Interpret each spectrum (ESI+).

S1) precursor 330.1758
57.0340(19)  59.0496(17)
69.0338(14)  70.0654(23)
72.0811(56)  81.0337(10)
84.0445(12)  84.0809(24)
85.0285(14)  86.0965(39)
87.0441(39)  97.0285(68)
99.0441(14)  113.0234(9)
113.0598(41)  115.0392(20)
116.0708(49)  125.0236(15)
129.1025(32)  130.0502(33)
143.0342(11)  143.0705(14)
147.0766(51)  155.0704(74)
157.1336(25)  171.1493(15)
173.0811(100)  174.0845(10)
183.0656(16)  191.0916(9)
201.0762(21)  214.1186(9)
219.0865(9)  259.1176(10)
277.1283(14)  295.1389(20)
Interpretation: Composition C12H28NO9+; not identified further. It comes off at 0.4 min.
Peak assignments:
  295.1389 C12H23O8+ (H2O + NH3 lost)
  277.1283 C12H21O7+ (2 H2O + NH3 lost)
  259.1176 C12H19O6+ (H9NO3 lost)
  219.0865 C9H15O6+ (C3H13NO3 lost)
  201.0762 C9H13O5+ (C3H15NO4 lost)
  183.0656 C9H11O4+ (C3H17NO5 lost)
  173.0811 C8H13O4+ (C4H15NO5 lost)
  155.0704 C8H11O3+ (C4H17NO6 lost)
  143.0705 C7H11O3+ (C5H17NO6 lost)
  143.0342 C6H7O4+ (C6H21NO5 lost)
  125.0236 C6H5O3+
  115.0392 C5H7O3+
  113.0598 C6H9O2+
  113.0234 C5H5O3+
  99.0441 C5H7O2+
  97.0285 C5H5O2+
  87.0441 C4H7O2+
  85.0285 C4H5O2+
  81.0337 C5H5O+
  69.0338 C4H5O+
  59.0496 C3H7O+
  57.0340 C3H5O+

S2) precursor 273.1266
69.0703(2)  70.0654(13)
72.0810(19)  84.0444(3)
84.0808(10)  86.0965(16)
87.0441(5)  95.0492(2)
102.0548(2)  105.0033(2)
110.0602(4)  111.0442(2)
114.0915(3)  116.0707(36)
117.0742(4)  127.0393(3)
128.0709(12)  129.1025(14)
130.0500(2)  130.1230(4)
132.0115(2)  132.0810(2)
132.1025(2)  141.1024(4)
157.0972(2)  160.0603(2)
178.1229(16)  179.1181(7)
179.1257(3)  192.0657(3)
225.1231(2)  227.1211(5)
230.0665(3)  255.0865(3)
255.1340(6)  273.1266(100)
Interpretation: Tentative composition C12H21N2O3S+. It comes off at 1.1 min.
Peak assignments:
  273.1266 C12H21N2O3S+ precursor
  227.1211 C11H19N2OS+ (CH2O2 lost)
  225.1231 C11H17N2O3+ (CH4S lost)
  179.1181 C10H15N2O+ (C2H6O2S lost)
  178.1229 C11H16NO+ (CH5NO2S lost)
  157.0972 C7H13N2O2+ (C5H8OS lost)
  141.1024 C7H13N2O+ (C5H8O2S lost)
  132.1025 C6H14NO2+ (C6H7NOS lost)
  132.0810 C9H10N+ (C3H11NO3S lost)
  132.0115 C4H6NO2S+ (C8H15NO lost)
  130.1230 C7H16NO+ (C5H5NO2S lost)
  130.0500 C5H8NO3+ (C7H13NS lost)
  129.1025 C6H13N2O+ (C6H8O2S lost)
  128.0709 C6H10NO2+ (C6H11NOS lost)
  127.0393 C6H7O3+ (C6H14N2S lost)
  116.0707 C5H10NO2+ (C7H11NOS lost)
  114.0915 C6H12NO+ (C6H9NO2S lost)
  111.0442 C6H7O2+ (C6H14N2OS lost)
  110.0602 C6H8NO+ (C6H13NO2S lost)
  102.0548 C4H8NO2+ (C8H13NOS lost)
  95.0492 C6H7O+ (C6H14N2O2S lost)
  87.0441 C4H7O2+ (C8H14N2OS lost)
  86.0965 C5H12N+ (C7H9NO3S lost)
  84.0808 C5H10N+ (C7H11NO3S lost)
  84.0444 C4H6NO+ (C8H15NO2S lost)
  72.0810 C4H10N+
  70.0654 C4H8N+
  69.0703 C5H9+

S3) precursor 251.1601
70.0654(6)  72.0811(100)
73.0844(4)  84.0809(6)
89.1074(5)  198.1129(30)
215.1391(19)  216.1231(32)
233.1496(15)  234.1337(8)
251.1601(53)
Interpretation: Ion C10H23N2O5+, likely [M+H]+ of C10H22N2O5; structure open. Class: Organooxygen compounds. It comes off at 0.2 min.
Ranked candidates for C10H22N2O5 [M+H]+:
  NCCCCNCC(=O)C(O)C(O)C(O)CO (in silico), p=5%
  NCCCCNC1C(O)OC(CO)C(O)C1O (in silico), p=4%
  NCCCCNCC1(O)OC(CO)C(O)C1O (in silico), p=4%
  NCCCCNC(C=O)C(O)C(O)C(O)CO (in silico), p=3%
  something else, p=84%
Peak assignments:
  251.1601 C10H23N2O5+ precursor
  234.1337 C10H20NO5+ (NH3 lost)
  233.1496 C10H21N2O4+ (H2O lost)
  216.1231 C10H18NO4+ (H2O + NH3 lost)
  215.1391 C10H19N2O3+ (2 H2O lost)
  198.1129 C10H16NO3+ (2 H2O + NH3 lost)
  89.1074 C4H13N2+ (C6H10O5 lost)
  84.0809 C5H10N+ (C5H13NO5 lost)
  72.0811 C4H10N+ (C6H13NO5 lost)
  70.0654 C4H8N+ (C6H15NO5 lost)

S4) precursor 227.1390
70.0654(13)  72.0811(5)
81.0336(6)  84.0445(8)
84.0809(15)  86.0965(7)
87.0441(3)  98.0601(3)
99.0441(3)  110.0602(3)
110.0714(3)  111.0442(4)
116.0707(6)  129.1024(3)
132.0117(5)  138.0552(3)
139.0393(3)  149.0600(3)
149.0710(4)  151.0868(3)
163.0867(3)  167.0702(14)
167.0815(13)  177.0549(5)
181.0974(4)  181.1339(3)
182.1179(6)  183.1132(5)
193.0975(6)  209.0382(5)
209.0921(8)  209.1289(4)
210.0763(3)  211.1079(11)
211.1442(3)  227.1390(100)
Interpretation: Ion C11H19N2O3+, likely [M+H]+ of C11H18N2O3; structure open. It comes off at 0.4 min.
Peak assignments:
  227.1390 C11H19N2O3+ precursor
  211.1079 C10H15N2O3+ (CH4 lost)
  209.1289 C11H17N2O2+ (H2O lost)
  193.0975 C10H13N2O2+ (CH6O lost)
  183.1132 C9H15N2O2+ (C2H4O lost)
  182.1179 C10H16NO2+ (CH3NO lost)
  181.1339 C10H17N2O+ (CH2O2 lost)
  181.0974 C9H13N2O2+ (C2H6O lost)
  167.0815 C8H11N2O2+ (C3H8O lost)
  167.0702 C9H11O3+ (C2H8N2 lost)
  163.0867 C9H11N2O+ (C2H8O2 lost)
  151.0868 C8H11N2O+ (C3H8O2 lost)
  149.0710 C8H9N2O+ (C3H10O2 lost)
  149.0600 C9H9O2+ (C2H10N2O lost)
  139.0393 C7H7O3+ (C4H12N2 lost)
  138.0552 C7H8NO2+ (C4H11NO lost)
  129.1024 C6H13N2O+ (C5H6O2 lost)
  116.0707 C5H10NO2+ (C6H9NO lost)
  111.0442 C6H7O2+ (C5H12N2O lost)
  110.0602 C6H8NO+ (C5H11NO2 lost)
  99.0441 C5H7O2+ (C6H12N2O lost)
  98.0601 C5H8NO+ (C6H11NO2 lost)
  87.0441 C4H7O2+ (C7H12N2O lost)
  86.0965 C5H12N+ (C6H7NO3 lost)
  84.0809 C5H10N+ (C6H9NO3 lost)
  84.0445 C4H6NO+ (C7H13NO2 lost)
  81.0336 C5H5O+ (C6H14N2O2 lost)
  72.0811 C4H10N+ (C7H9NO3 lost)
  70.0654 C4H8N+ (C7H11NO3 lost)

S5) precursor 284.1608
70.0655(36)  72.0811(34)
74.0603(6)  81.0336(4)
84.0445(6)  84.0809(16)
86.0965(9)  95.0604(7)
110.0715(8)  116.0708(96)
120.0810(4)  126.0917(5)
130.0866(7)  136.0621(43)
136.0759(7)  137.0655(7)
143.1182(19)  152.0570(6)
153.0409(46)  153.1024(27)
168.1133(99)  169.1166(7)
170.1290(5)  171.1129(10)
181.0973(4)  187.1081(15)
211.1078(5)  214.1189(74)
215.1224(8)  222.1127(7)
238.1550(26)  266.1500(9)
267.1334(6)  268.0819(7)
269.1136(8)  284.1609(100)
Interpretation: Ion C13H22N3O4+, likely [M+H]+ of C13H21N3O4; structure open. It comes off at 0.5 min.
Peak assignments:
  284.1609 C13H22N3O4+ precursor
  267.1334 C13H19N2O4+ (NH3 lost)
  266.1500 C13H20N3O3+ (H2O lost)
  238.1550 C12H20N3O2+ (CH2O2 lost)
  222.1127 C12H16NO3+ (CH6N2O lost)
  214.1189 C9H16N3O3+ (C4H6O lost)
  211.1078 C10H15N2O3+ (C3H7NO lost)
  187.1081 C8H15N2O3+ (C5H7NO lost)
  181.0973 C9H13N2O2+ (C4H9NO2 lost)
  171.1129 C8H15N2O2+ (C5H7NO2 lost)
  170.1290 C8H16N3O+ (C5H6O3 lost)
  168.1133 C8H14N3O+ (C5H8O3 lost)
  153.1024 C8H13N2O+ (C5H9NO3 lost)
  143.1182 C7H15N2O+ (C6H7NO3 lost)
  136.0759 C8H10NO+ (C5H12N2O3 lost)
  130.0866 C6H12NO2+ (C7H10N2O2 lost)
  126.0917 C7H12NO+ (C6H10N2O3 lost)
  120.0810 C8H10N+ (C5H12N2O4 lost)
  116.0708 C5H10NO2+ (C8H12N2O2 lost)
  110.0715 C5H8N3+ (C8H14O4 lost)
  95.0604 C5H7N2+ (C8H15NO4 lost)
  86.0965 C5H12N+ (C8H10N2O4 lost)
  84.0809 C5H10N+
  84.0445 C4H6NO+
  81.0336 C5H5O+
  74.0603 C3H8NO+
  72.0811 C4H10N+
  70.0655 C4H8N+

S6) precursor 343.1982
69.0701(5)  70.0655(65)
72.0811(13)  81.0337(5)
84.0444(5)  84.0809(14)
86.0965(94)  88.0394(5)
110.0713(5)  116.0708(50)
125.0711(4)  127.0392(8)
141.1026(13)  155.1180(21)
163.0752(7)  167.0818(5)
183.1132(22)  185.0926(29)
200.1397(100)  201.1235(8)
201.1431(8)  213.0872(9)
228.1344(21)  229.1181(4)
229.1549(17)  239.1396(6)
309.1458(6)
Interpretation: Ion C15H27N4O5+, likely [M+H]+ of C15H26N4O5; structure open. It comes off at 1.2 min.
Ranked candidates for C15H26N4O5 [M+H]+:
  Asn-Ile-Pro, CCC(C)C(NC(=O)C(N)CC(N)=O)C(=O)N1CCCC1C(=O)O, p=12%
  Asn-Leu-Pro, CC(C)CC(NC(=O)C(N)CC(N)=O)C(=O)N1CCCC1C(=O)O, p=6%
  something else, p=82%
Peak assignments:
  239.1396 C12H19N2O3+ (C3H8N2O2 lost)
  229.1549 C11H21N2O3+ (C4H6N2O2 lost)
  229.1181 C10H17N2O4+ (C5H10N2O lost)
  228.1344 C10H18N3O3+ (C5H9NO2 lost)
  213.0872 C9H13N2O4+ (C6H14N2O lost)
  201.1235 C9H17N2O3+ (C6H10N2O2 lost)
  200.1397 C9H18N3O2+ (C6H9NO3 lost)
  185.0926 C8H13N2O3+ (C7H14N2O2 lost)
  183.1132 C9H15N2O2+ (C6H12N2O3 lost)
  167.0818 C8H11N2O2+ (C7H16N2O3 lost)
  163.0752 C10H11O2+ (C5H16N4O3 lost)
  155.1180 C8H15N2O+ (C7H12N2O4 lost)
  141.1026 C7H13N2O+
  127.0392 C6H7O3+
  125.0711 C6H9N2O+
  116.0708 C5H10NO2+
  110.0713 C5H8N3+
  88.0394 C3H6NO2+
  86.0965 C5H12N+
  84.0809 C5H10N+
  84.0444 C4H6NO+
  81.0337 C5H5O+
  72.0811 C4H10N+
  70.0655 C4H8N+
  69.0701 C5H9+

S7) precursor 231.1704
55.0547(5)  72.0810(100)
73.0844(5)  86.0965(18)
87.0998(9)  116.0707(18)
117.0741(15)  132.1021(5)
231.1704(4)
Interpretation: Ion C11H23N2O3+, likely [M+H]+ of C11H22N2O3; structure open. It comes off at 1.1 min.
Peak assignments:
  231.1704 C11H23N2O3+ precursor
  132.1021 C6H14NO2+ (C5H9NO lost)
  116.0707 C5H10NO2+ (C6H13NO lost)
  86.0965 C5H12N+ (C6H11NO3 lost)
  72.0810 C4H10N+ (C7H13NO3 lost)
  55.0547 C4H7+ (C7H16N2O3 lost)

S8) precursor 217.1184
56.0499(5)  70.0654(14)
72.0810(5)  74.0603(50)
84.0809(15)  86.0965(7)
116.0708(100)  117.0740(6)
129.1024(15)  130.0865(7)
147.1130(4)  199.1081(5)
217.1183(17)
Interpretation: Ion C9H17N2O4+, likely [M+H]+ of C9H16N2O4; structure open. It comes off at 0.3 min.
Ranked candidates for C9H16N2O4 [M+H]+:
  H-thr-pro-oh, CC(O)C(N)C(=O)N1CCCC1C(=O)O, p=46%
  something else, p=54%
Peak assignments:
  217.1183 C9H17N2O4+ precursor
  199.1081 C9H15N2O3+ (H2O lost)
  147.1130 C6H15N2O2+ (C3H2O2 lost)
  130.0865 C6H12NO2+ (C3H5NO2 lost)
  129.1024 C6H13N2O+ (C3H4O3 lost)
  116.0708 C5H10NO2+ (C4H7NO2 lost)
  86.0965 C5H12N+ (C4H5NO4 lost)
  84.0809 C5H10N+ (C4H7NO4 lost)
  74.0603 C3H8NO+ (C6H9NO3 lost)
  72.0810 C4H10N+ (C5H7NO4 lost)
  70.0654 C4H8N+ (C5H9NO4 lost)
  56.0499 C3H6N+ (C6H11NO4 lost)

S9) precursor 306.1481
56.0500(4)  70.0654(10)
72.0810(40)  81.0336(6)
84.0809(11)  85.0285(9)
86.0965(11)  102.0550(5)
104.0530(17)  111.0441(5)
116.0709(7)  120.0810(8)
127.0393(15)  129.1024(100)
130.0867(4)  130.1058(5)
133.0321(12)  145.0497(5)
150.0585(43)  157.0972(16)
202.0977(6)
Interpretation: Ion C12H24N3O4S+, likely [M+H]+ of C12H23N3O4S; structure open. It comes off at 0.9 min.
Ranked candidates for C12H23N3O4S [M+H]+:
  Val-Gly-Met, CSCCC(NC(=O)CNC(=O)C(N)C(C)C)C(=O)O, p=23%
  Gly-Val-Met, CSCCC(NC(=O)C(NC(=O)CN)C(C)C)C(=O)O, p=10%
  something else, p=67%
Peak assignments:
  202.0977 C11H12N3O+ (CH12O3S lost)
  157.0972 C7H13N2O2+ (C5H11NO2S lost)
  150.0585 C5H12NO2S+ (C7H12N2O2 lost)
  145.0497 C6H9O4+ (C6H15N3S lost)
  133.0321 C5H9O2S+ (C7H15N3O2 lost)
  130.0867 C6H12NO2+ (C6H12N2O2S lost)
  129.1024 C6H13N2O+ (C6H11NO3S lost)
  127.0393 C6H7O3+ (C6H17N3OS lost)
  120.0810 C8H10N+ (C4H14N2O4S lost)
  116.0709 C5H10NO2+ (C7H14N2O2S lost)
  111.0441 C6H7O2+ (C6H17N3O2S lost)
  104.0530 C4H10NS+
  102.0550 C4H8NO2+
  86.0965 C5H12N+
  85.0285 C4H5O2+
  84.0809 C5H10N+
  81.0336 C5H5O+
  72.0810 C4H10N+
  70.0654 C4H8N+
  56.0500 C3H6N+

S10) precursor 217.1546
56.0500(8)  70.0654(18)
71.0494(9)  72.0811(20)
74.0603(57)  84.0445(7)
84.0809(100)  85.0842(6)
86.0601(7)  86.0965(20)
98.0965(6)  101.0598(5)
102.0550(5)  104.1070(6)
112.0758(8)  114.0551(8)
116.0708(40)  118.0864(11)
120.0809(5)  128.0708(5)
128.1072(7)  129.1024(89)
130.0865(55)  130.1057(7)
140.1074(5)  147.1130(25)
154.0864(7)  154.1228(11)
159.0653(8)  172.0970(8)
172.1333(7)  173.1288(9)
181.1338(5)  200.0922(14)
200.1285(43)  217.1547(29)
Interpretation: Ion C10H21N2O3+, likely [M+H]+ of C10H20N2O3; structure open. It comes off at 0.4 min.
Ranked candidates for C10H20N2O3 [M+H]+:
  Lys-C4:0, CCCC(=O)NC(CCCCN)C(=O)O, p=30%
  Ornithine-C5:0, CCCCC(=O)NC(CCCN)C(=O)O, p=3%
  something else, p=67%
Peak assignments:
  217.1547 C10H21N2O3+ precursor
  200.1285 C10H18NO3+ (NH3 lost)
  181.1338 C10H17N2O+ (2 H2O lost)
  173.1288 C8H17N2O2+ (C2H4O lost)
  172.1333 C9H18NO2+ (CH3NO lost)
  172.0970 C8H14NO3+ (C2H7N lost)
  154.1228 C9H16NO+ (CH5NO2 lost)
  154.0864 C8H12NO2+ (C2H9NO lost)
  147.1130 C6H15N2O2+ (C4H6O lost)
  140.1074 C8H14NO+ (C2H7NO2 lost)
  130.0865 C6H12NO2+ (C4H9NO lost)
  129.1024 C6H13N2O+ (C4H8O2 lost)
  128.1072 C7H14NO+ (C3H7NO2 lost)
  128.0708 C6H10NO2+ (C4H11NO lost)
  120.0809 C8H10N+ (C2H11NO3 lost)
  118.0864 C5H12NO2+ (C5H9NO lost)
  116.0708 C5H10NO2+ (C5H11NO lost)
  114.0551 C5H8NO2+ (C5H13NO lost)
  112.0758 C6H10NO+ (C4H11NO2 lost)
  104.1070 C5H14NO+ (C5H7NO2 lost)
  102.0550 C4H8NO2+ (C6H13NO lost)
  101.0598 C5H9O2+ (C5H12N2O lost)
  98.0965 C6H12N+ (C4H9NO3 lost)
  86.0965 C5H12N+ (C5H9NO3 lost)
  86.0601 C4H8NO+ (C6H13NO2 lost)
  84.0809 C5H10N+ (C5H11NO3 lost)
  84.0445 C4H6NO+ (C6H15NO2 lost)
  74.0603 C3H8NO+ (C7H13NO2 lost)
  72.0811 C4H10N+ (C6H11NO3 lost)
  71.0494 C4H7O+ (C6H14N2O2 lost)
  70.0654 C4H8N+ (C6H13NO3 lost)
  56.0500 C3H6N+ (C7H15NO3 lost)

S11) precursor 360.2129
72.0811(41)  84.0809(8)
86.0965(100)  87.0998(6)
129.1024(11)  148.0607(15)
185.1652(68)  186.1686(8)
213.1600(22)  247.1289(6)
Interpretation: Ion C16H30N3O6+, likely [M+H]+ of C16H29N3O6; structure open. It comes off at 0.6 min.
Ranked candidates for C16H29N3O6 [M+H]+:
  Ile-Val-Glu, CCC(C)C(N)C(=O)NC(C(=O)NC(CCC(=O)O)C(=O)O)C(C)C, p=48%
  Leu-Val-Glu, CC(C)CC(N)C(=O)NC(C(=O)NC(CCC(=O)O)C(=O)O)C(C)C, p=6%
  Val-Ile-Glu, CCC(C)C(NC(=O)C(N)C(C)C)C(=O)NC(CCC(=O)O)C(=O)O, p=4%
  something else, p=42%
Peak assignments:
  247.1289 C10H19N2O5+ (C6H11NO lost)
  213.1600 C11H21N2O2+ (C5H9NO4 lost)
  185.1652 C10H21N2O+ (C6H9NO5 lost)
  148.0607 C5H10NO4+
  129.1024 C6H13N2O+
  86.0965 C5H12N+
  84.0809 C5H10N+
  72.0811 C4H10N+

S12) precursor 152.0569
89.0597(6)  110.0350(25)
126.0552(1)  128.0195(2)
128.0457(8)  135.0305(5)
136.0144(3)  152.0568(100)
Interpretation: Composition C5H6N5O+; not identified further. It comes off at 0.4 min.
Peak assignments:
  152.0568 C5H6N5O+ precursor
  135.0305 C5H3N4O+ (NH3 lost)
  110.0350 C4H4N3O+ (CH2N2 lost)

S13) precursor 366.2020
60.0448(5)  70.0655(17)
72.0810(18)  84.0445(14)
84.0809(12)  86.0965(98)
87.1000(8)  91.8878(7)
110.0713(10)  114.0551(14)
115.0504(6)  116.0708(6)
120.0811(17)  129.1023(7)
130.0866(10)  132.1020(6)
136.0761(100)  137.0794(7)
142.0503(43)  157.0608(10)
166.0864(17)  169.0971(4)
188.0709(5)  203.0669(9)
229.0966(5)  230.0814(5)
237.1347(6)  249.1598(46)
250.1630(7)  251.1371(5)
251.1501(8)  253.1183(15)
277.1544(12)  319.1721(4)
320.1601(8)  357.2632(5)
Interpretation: Ion C18H28N3O5+, likely [M+H]+ of C18H27N3O5; structure open. It comes off at 1.3 min.
Peak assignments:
  320.1601 C16H22N3O4+ (C2H6O lost)
  277.1544 C15H21N2O3+ (C3H7NO2 lost)
  253.1183 C12H17N2O4+ (C6H11NO lost)
  249.1598 C14H21N2O2+ (C4H7NO3 lost)
  203.0669 C7H11N2O5+ (C11H17N lost)
  188.0709 C11H10NO2+ (C7H18N2O3 lost)
  169.0971 C8H13N2O2+ (C10H15NO3 lost)
  166.0864 C9H12NO2+
  157.0608 C6H9N2O3+
  142.0503 C6H8NO3+
  136.0761 C8H10NO+
  132.1020 C6H14NO2+
  130.0866 C6H12NO2+
  129.1023 C6H13N2O+
  120.0811 C8H10N+
  116.0708 C5H10NO2+
  115.0504 C4H7N2O2+
  114.0551 C5H8NO2+
  110.0713 C5H8N3+
  86.0965 C5H12N+
  84.0809 C5H10N+
  84.0445 C4H6NO+
  72.0810 C4H10N+
  70.0655 C4H8N+
  60.0448 C2H6NO+

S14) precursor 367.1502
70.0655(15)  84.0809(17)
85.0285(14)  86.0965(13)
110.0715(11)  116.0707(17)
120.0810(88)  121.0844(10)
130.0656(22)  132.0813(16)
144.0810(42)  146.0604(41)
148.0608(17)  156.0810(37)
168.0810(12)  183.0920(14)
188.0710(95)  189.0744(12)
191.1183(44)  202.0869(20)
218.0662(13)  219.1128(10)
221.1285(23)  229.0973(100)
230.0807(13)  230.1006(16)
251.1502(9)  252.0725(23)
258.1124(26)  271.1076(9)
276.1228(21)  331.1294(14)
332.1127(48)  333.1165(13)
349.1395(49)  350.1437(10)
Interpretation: Ion C17H23N2O7+, likely [M+H]+ of C17H22N2O7; structure open. It comes off at 0.9 min.
Ranked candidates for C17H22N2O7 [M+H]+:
  1-beta-D-Glucopyranosyl-L-tryptophan, NC(Cc1cn(C2OC(CO)C(O)C(O)C2O)c2ccccc12)C(=O)O, p=9%
  Tryptophan 2-C-mannoside, NC(Cc1c(C2OC(CO)C(O)C(O)C2O)[nH]c2ccccc12)C(=O)O, p=6%
  something else, p=85%
Peak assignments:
  349.1395 C17H21N2O6+ (H2O lost)
  332.1127 C17H18NO6+ (H2O + NH3 lost)
  331.1294 C17H19N2O5+ (2 H2O lost)
  276.1228 C15H18NO4+ (C2H5NO3 lost)
  271.1076 C15H15N2O3+ (C2H8O4 lost)
  258.1124 C15H16NO3+ (C2H7NO4 lost)
  230.0807 C13H12NO3+ (C4H11NO4 lost)
  229.0973 C13H13N2O2+ (C4H10O5 lost)
  221.1285 C12H17N2O2+ (C5H6O5 lost)
  219.1128 C12H15N2O2+ (C5H8O5 lost)
  218.0662 C8H12NO6+ (C9H11NO lost)
  202.0869 C12H12NO2+ (C5H11NO5 lost)
  191.1183 C11H15N2O+ (C6H8O6 lost)
  188.0710 C11H10NO2+ (C6H13NO5 lost)
  183.0920 C12H11N2+ (C5H12O7 lost)
  168.0810 C12H10N+ (C5H13NO7 lost)
  156.0810 C11H10N+
  148.0608 C5H10NO4+
  146.0604 C9H8NO+
  144.0810 C10H10N+
  132.0813 C9H10N+
  130.0656 C9H8N+
  120.0810 C8H10N+
  116.0707 C5H10NO2+
  86.0965 C5H12N+
  85.0285 C4H5O2+
  84.0809 C5H10N+
  70.0655 C4H8N+

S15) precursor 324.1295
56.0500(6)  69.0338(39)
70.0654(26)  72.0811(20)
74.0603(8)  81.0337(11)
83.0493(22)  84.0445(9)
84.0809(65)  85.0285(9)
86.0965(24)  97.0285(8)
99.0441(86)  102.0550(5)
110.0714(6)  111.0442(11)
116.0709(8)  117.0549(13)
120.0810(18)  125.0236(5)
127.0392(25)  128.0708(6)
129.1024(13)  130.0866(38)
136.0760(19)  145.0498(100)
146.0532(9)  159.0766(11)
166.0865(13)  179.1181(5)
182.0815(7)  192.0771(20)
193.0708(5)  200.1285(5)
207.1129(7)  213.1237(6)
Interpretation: Composition C12H22NO9+; not identified further. It comes off at 0.5 min.
Peak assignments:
  200.1285 C10H18NO3+ (C2H4O6 lost)
  193.0708 C7H13O6+ (C5H9NO3 lost)
  182.0815 C9H12NO3+ (C3H10O6 lost)
  166.0865 C9H12NO2+ (C3H10O7 lost)
  145.0498 C6H9O4+ (C6H13NO5 lost)
  127.0392 C6H7O3+ (C6H15NO6 lost)
  125.0236 C6H5O3+ (C6H17NO6 lost)
  117.0549 C5H9O3+
  111.0442 C6H7O2+
  99.0441 C5H7O2+
  97.0285 C5H5O2+
  85.0285 C4H5O2+
  83.0493 C5H7O+
  81.0337 C5H5O+
  69.0338 C4H5O+

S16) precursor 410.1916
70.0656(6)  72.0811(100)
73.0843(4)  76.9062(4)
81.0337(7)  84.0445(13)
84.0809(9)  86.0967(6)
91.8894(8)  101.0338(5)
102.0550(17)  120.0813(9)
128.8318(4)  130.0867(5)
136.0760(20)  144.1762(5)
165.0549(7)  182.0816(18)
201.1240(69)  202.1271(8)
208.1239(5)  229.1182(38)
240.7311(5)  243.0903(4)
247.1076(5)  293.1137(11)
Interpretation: Ion C19H28N3O7+, likely [M+H]+ of C19H27N3O7; structure open. It comes off at 1.4 min.
Ranked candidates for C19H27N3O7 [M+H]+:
  Val-Glu-Tyr, CC(C)C(N)C(=O)NC(CCC(=O)O)C(=O)NC(Cc1ccc(O)cc1)C(=O)O, p=44%
  Glu-Val-Tyr, CC(C)C(NC(=O)C(N)CCC(=O)O)C(=O)NC(Cc1ccc(O)cc1)C(=O)O, p=5%
  something else, p=51%
Peak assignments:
  293.1137 C14H17N2O5+ (C5H11NO2 lost)
  247.1076 C13H15N2O3+ (C6H13NO4 lost)
  229.1182 C10H17N2O4+ (C9H11NO3 lost)
  201.1240 C9H17N2O3+
  182.0816 C9H12NO3+
  165.0549 C9H9O3+
  136.0760 C8H10NO+
  130.0867 C6H12NO2+
  120.0813 C8H10N+
  102.0550 C4H8NO2+
  101.0338 C3H5N2O2+
  86.0967 C5H12N+
  84.0809 C5H10N+
  84.0445 C4H6NO+
  81.0337 C5H5O+
  72.0811 C4H10N+
  70.0656 C4H8N+

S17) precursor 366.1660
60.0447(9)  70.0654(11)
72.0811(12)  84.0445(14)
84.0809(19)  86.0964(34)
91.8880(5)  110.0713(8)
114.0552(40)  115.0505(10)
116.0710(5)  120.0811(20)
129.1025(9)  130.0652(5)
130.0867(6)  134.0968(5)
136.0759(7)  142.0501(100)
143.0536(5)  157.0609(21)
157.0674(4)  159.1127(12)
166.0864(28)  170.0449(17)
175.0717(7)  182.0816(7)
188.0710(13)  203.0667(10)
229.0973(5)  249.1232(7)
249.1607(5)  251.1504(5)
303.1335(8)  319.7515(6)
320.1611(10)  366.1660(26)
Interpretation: Ion C17H24N3O6+, likely [M+H]+ of C17H23N3O6; structure open. It comes off at 1.2 min.
Peak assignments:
  366.1660 C17H24N3O6+ precursor
  320.1611 C16H22N3O4+ (CH2O2 lost)
  303.1335 C16H19N2O4+ (CH5NO2 lost)
  249.1607 C14H21N2O2+ (C3H3NO4 lost)
  249.1232 C13H17N2O3+ (C4H7NO3 lost)
  229.0973 C13H13N2O2+ (C4H11NO4 lost)
  203.0667 C7H11N2O5+ (C10H13NO lost)
  188.0710 C11H10NO2+ (C6H14N2O4 lost)
  182.0816 C9H12NO3+ (C8H12N2O3 lost)
  175.0717 C6H11N2O4+ (C11H13NO2 lost)
  170.0449 C7H8NO4+ (C10H16N2O2 lost)
  166.0864 C9H12NO2+
  159.1127 C7H15N2O2+
  157.0609 C6H9N2O3+
  142.0501 C6H8NO3+
  136.0759 C8H10NO+
  134.0968 C9H12N+
  130.0867 C6H12NO2+
  130.0652 C9H8N+
  129.1025 C6H13N2O+
  120.0811 C8H10N+
  116.0710 C5H10NO2+
  115.0505 C4H7N2O2+
  114.0552 C5H8NO2+
  110.0713 C5H8N3+
  86.0964 C5H12N+
  84.0809 C5H10N+
  84.0445 C4H6NO+
  72.0811 C4H10N+
  70.0654 C4H8N+
  60.0447 C2H6NO+

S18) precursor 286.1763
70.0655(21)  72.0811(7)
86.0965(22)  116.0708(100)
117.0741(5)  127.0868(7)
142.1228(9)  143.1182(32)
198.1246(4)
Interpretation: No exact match. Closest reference: Valylproline, CC(C)C(N)C(=O)N1CCCC1C(=O)O ([M+H]+ 215.1390), shifted by +71.0371 (+C3H5NO). So [M+H]+ of C13H23N3O4. The scaffold is a hypothesis. It comes off at 1.5 min.
Peak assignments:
  198.1246 C9H16N3O2+ (C4H8O2 lost)
  143.1182 C7H15N2O+ (C6H9NO3 lost)
  127.0868 C6H11N2O+ (C7H13NO3 lost)
  116.0708 C5H10NO2+ (C8H14N2O2 lost)
  86.0965 C5H12N+
  72.0811 C4H10N+
  70.0655 C4H8N+
